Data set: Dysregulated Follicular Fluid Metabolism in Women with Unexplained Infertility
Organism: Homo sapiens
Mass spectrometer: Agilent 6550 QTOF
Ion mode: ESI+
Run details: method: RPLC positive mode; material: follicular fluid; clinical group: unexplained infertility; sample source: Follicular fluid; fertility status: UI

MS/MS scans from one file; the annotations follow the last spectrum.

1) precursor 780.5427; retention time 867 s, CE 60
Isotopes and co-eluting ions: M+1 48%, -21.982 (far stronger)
strong (>30%): 184.0697
medium (5-30%): 124.9971 146.9795 104.1038 166.0602 [C9H10O3+•] 109.0346 175.0552 [C5H12NaO5+] 509.1351 119.0796
weak (<5%): 274.8131 485.2561 125.0951 337.7838 207.2036 389.1691 186.0747 624.5519 121.1006 108.0838 356.7772 319.1964 603.0863 248.8039 635.1688 382.8489 457.2335 344.8998 256.8244
2) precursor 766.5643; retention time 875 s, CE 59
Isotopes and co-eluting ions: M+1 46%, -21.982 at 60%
strong (>30%): 184.0704 [C9H12O4+•]
medium (5-30%): 124.9979 [C2H6O4P+] 185.0733 186.0729
weak (<5%): 127.0009 102.1265 [C6H16N+] 104.1063 [C5H14NO+] 211.1392 146.9800 127.0980 166.0551 117.0676 368.3821 608.4600 209.1570 196.8569 120.9627 444.2649 182.1855 142.0817 187.0771 525.1707 319.2524 393.0769 169.1298 118.0692 185.1211 313.2696
3) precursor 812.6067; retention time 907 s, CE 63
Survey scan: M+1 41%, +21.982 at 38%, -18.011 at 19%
strong (>30%): 184.0706 [C9H12O4+•]
medium (5-30%): 124.9976
weak (<5%): 185.0738 104.1051 166.0602
4) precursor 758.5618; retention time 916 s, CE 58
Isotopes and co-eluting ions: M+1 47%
strong (>30%): 184.0705 [C9H12O4+•]
medium (5-30%): 124.9981 [C2H6O4P+]
weak (<5%): 104.1059 166.0599
5) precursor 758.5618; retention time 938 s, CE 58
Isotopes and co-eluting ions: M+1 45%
strong (>30%): 184.0703
medium (5-30%): 124.9981 [C2H6O4P+]
weak (<5%): 104.1051 166.0585 279.8938 106.9862 186.0795
6) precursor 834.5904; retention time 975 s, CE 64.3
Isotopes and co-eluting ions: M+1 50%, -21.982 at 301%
strong (>30%): 184.0687
medium (5-30%): 146.9782 124.9985 104.1053 [C5H14NO+] 185.0692 105.0683 [C8H9+] 133.0972 163.0128 162.9433 184.0423 502.3119 189.0420 118.0693 547.0953
weak (<5%): 113.0911 262.2473 [C16H33NNa+] 199.1425 225.0059 520.9969 135.1165 419.2515 260.8110 136.9971 542.4782 319.1933 337.1054 362.7970 559.1856

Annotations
1 (780.5427): Ion formula C42H80NNaO8P+; adduct and structure open. Likely class: Glycerophospholipids. Another ion of the same compound would help confirm this.
2 (766.5643): Ion formula C44H81NO7P+; adduct and structure open. Likely class: Glycerophospholipids.
3 (812.6067): phosphatidylcholine; PC 38:3; C46H86NO8P; [M+H]+.
4 (758.5618): Ion formula C42H81NO8P+; adduct and structure open.
5 (758.5618): Lipid: PC 34:2 (C42H80NO8P, [M+H]+).
6 (834.5904): Ion formula C46H86NNaO8P+; adduct and structure open. Another ion of the same compound would help confirm this.
